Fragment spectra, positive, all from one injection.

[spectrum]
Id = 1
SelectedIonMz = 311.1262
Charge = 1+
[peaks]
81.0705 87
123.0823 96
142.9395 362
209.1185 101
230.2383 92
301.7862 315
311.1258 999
No confident match or formula. Eluted at 43 s. Energy setting: 40.

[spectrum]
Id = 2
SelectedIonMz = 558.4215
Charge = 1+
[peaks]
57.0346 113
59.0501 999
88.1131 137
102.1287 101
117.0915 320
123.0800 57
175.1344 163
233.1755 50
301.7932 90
[M+NH4]+ of C27H56O10: PPG (9), CC(O)COC(C)COC(C)COC(C)COC(C)COC(C)COC(C)COC(C)COC(C)CO. Eluted at 43 s. Energy setting: 40.
Annotated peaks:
57.0346 = C3H5O+
59.0501 = C3H7O+
117.0915 = C6H13O2+
175.1344 = C9H19O3+
233.1755 = C12H25O4+
Structure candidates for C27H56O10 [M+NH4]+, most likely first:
PPG (9), CC(O)COC(C)COC(C)COC(C)COC(C)COC(C)COC(C)COC(C)COC(C)CO, p=0.95
not listed, p=0.05

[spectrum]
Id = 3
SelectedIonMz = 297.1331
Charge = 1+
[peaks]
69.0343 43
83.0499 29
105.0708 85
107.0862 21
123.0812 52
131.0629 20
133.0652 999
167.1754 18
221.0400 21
The ion is C15H21O6+. Eluted at 44 s. Energy setting: 40.
Annotated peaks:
69.0343 = C4H5O+
105.0708 = C8H9+
123.0812 = C8H11O+
133.0652 = C9H9O+

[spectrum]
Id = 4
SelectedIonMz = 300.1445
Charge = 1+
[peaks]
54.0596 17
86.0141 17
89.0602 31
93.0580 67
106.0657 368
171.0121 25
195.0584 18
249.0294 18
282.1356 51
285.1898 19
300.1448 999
Ion C14H22NO6+; neutral C14H21NO6, RDBE 5; structure open. Eluted at 46 s. Energy setting: 40.
Annotated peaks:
89.0602 = C4H9O2+
93.0580 = C6H7N+•
106.0657 = C7H8N+
282.1356 = C14H20NO5+ loss of H2O
300.1448 = C14H22NO6+ (precursor)

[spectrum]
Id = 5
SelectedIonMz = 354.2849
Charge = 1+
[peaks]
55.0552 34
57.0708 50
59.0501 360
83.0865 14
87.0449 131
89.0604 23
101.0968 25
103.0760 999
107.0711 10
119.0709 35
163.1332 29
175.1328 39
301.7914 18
C17H40NO6+; most likely C17H36O6 as [M+NH4]+. No structure assigned. Class: Organooxygen compounds. Eluted at 47 s. Energy setting: 40.
Annotated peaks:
57.0708 = C4H9+
59.0501 = C3H7O+
87.0449 = C4H7O2+
103.0760 = C5H11O2+
Structure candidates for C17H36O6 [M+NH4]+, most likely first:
CCCCOCCOCCOCOCCOCCOCCCC, p=0.38
not listed, p=0.62

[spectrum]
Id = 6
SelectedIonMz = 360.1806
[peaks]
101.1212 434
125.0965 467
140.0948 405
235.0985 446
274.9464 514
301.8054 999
No confident match or formula. Eluted at 48 s. Energy setting: 40.

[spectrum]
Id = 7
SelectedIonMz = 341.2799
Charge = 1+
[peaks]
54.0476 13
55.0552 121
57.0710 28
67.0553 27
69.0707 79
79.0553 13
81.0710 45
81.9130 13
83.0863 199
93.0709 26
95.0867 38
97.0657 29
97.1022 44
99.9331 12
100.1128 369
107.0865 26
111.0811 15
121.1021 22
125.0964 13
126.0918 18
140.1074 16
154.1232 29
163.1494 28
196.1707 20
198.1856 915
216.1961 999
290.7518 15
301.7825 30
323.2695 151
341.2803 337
The ion is C19H37N2O3+. Eluted at 49 s. Energy setting: 40.
Annotated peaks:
55.0552 = C4H7+
69.0707 = C5H9+
81.0710 = C6H9+
83.0863 = C6H11+
97.1022 = C7H13+
100.1128 = C6H14N+
198.1856 = C12H24NO+
216.1961 = C12H26NO2+
341.2803 = C19H37N2O3+ (precursor)

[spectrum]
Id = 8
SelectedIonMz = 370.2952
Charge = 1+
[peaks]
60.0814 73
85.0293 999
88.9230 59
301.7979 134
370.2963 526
The ion is C21H40NO4+. Class: Fatty Acyls. Eluted at 49 s. Energy setting: 40.
Annotated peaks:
60.0814 = C3H10N+
85.0293 = C4H5O2+
370.2963 = C21H40NO4+ (precursor)

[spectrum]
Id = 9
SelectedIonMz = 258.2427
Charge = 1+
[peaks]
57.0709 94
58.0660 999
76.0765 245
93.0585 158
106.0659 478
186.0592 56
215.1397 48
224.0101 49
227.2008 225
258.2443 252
C15H32NO2+; most likely C15H31NO2 as [M+H]+. No structure assigned. Class: Fatty Acyls. Eluted at 50 s. Energy setting: 40.
Annotated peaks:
57.0709 = C4H9+
58.0660 = C3H8N+
76.0765 = C3H10NO+
258.2443 = C15H32NO2+ (precursor)
Structure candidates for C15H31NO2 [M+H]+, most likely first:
N-(2-hydroxyethyl)-N-methyldodecanamide, CCCCCCCCCCCC(=O)N(C)CCO, p=0.10
not listed, p=0.90

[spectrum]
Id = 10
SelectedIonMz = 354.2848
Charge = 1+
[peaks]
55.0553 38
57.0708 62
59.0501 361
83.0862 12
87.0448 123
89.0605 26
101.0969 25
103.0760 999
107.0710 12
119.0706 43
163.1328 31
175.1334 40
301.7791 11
C17H40NO6+; most likely C17H36O6 as [M+NH4]+. No structure assigned. Class: Organooxygen compounds. Eluted at 52 s. Energy setting: 40.
Annotated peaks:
57.0708 = C4H9+
59.0501 = C3H7O+
87.0448 = C4H7O2+
103.0760 = C5H11O2+
119.0706 = C5H11O3+
Structure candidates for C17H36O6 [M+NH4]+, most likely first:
CCCCOCCOCCOCOCCOCCOCCCC, p=0.38
not listed, p=0.62

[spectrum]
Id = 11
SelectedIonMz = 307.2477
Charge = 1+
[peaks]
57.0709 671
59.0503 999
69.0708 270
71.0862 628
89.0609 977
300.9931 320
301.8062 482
C16H35O5+; most likely C16H34O5 as [M+H]+. No structure assigned. Class: Organooxygen compounds. Eluted at 53 s. Energy setting: 40.
Annotated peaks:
57.0709 = C4H9+
59.0503 = C3H7O+
69.0708 = C5H9+
71.0862 = C5H11+
89.0609 = C4H9O2+
Structure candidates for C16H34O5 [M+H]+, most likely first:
CCCCCCCCOCCOCCOCCOCCO, p=0.50
not listed, p=0.50

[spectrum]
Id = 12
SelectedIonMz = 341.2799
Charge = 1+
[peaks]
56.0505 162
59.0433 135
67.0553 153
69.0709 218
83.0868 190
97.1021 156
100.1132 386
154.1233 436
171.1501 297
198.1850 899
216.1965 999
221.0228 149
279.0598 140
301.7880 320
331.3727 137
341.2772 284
C19H37N2O3+; most likely C19H36N2O3 as [M+H]+. No structure assigned. Class: Fatty Acyls. Eluted at 53 s. Energy setting: 40.
Annotated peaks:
56.0505 = C3H6N+
67.0553 = C5H7+
69.0709 = C5H9+
83.0868 = C6H11+
97.1021 = C7H13+
100.1132 = C6H14N+
154.1233 = C9H16NO+
171.1501 = C9H19N2O+
216.1965 = C12H26NO2+
Structure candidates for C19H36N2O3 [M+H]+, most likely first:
CUDA (internal standard), O=C(O)CCCCCCCCCCCNC(=O)NC1CCCCC1, p=0.30
not listed, p=0.70

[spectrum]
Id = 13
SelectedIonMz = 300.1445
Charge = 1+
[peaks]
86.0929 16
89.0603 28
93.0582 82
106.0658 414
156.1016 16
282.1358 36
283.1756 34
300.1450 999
C14H22NO6+ fits the precursor and fragments; [M+H]+ of C14H21NO6. Structure not assigned. Eluted at 54 s. Energy setting: 40.
Annotated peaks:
89.0603 = C4H9O2+
93.0582 = C6H7N+•
106.0658 = C7H8N+
282.1358 = C14H20NO5+ loss of H2O
300.1450 = C14H22NO6+ (precursor)

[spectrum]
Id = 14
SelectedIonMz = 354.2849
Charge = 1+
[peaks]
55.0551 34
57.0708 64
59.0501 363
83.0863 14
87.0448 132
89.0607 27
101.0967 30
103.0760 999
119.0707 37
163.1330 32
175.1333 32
C17H40NO6+; most likely C17H36O6 as [M+NH4]+. No structure assigned. Eluted at 56 s. Energy setting: 40.
Annotated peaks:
57.0708 = C4H9+
59.0501 = C3H7O+
87.0448 = C4H7O2+
103.0760 = C5H11O2+
Structure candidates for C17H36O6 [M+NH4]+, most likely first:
CCCCOCCOCCOCOCCOCCOCCCC, p=0.38
not listed, p=0.62

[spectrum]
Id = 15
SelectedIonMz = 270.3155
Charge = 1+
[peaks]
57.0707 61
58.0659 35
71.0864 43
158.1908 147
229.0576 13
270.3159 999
The ion is C18H40N+. Class: Organonitrogen compounds. Eluted at 57 s. Energy setting: 40.
Annotated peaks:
57.0707 = C4H9+
58.0659 = C3H8N+
71.0864 = C5H11+
158.1908 = C10H24N+
270.3159 = C18H40N+ (precursor)

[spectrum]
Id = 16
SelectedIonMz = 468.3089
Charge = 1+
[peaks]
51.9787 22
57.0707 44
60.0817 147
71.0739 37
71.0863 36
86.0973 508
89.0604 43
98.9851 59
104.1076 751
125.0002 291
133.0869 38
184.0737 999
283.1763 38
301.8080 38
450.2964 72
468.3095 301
lysophosphatidylcholine; LPC 14:0; C22H46NO7P; [M+H]+. Branching and the place of the chain on the backbone are not determined. Eluted at 57 s. Energy setting: 40.
Annotated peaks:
57.0707 = C4H9+
60.0817 = C3H10N+
86.0973 = C5H12N+
89.0604 = C4H9O2+
98.9851 = H4O4P+
104.1076 = C5H14NO+
125.0002 = C2H6O4P+
184.0737 = C5H15NO4P+
468.3095 = C22H47NO7P+ (precursor)

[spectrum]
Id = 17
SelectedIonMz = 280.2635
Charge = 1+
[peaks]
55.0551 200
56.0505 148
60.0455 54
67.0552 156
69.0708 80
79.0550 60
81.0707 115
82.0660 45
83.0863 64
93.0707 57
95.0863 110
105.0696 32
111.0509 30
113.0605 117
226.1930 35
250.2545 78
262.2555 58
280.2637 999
The ion is C18H34NO+. Eluted at 58 s. Energy setting: 40.
Annotated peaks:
55.0551 = C4H7+
56.0505 = C3H6N+
60.0455 = C2H6NO+
67.0552 = C5H7+
69.0708 = C5H9+
79.0550 = C6H7+
81.0707 = C6H9+
82.0660 = C5H8N+
83.0863 = C6H11+
93.0707 = C7H9+
95.0863 = C7H11+
105.0696 = C8H9+
250.2545 = C17H32N+ loss of CH2O
262.2555 = C18H32N+ loss of H2O
280.2637 = C18H34NO+ (precursor)

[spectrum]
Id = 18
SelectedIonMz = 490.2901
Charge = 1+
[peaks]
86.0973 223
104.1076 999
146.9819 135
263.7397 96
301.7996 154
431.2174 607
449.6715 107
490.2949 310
[M+Na]+ of LPC 14:0, C22H46NO7P. Eluted at 59 s. Energy setting: 40.
Annotated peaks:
86.0973 = C5H12N+
104.1076 = C5H14NO+
146.9819 = C2H5NaO4P+
490.2949 = C22H46NNaO7P+ (precursor)

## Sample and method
Organism or sample type: Homo sapiens
MS platform: Thermo Q Exactive HF hybrid Orbitrap
Sample metadata: treatment: mock infection (DMEM only); time: 4 days; strain: A549; material: A549 cells
Study: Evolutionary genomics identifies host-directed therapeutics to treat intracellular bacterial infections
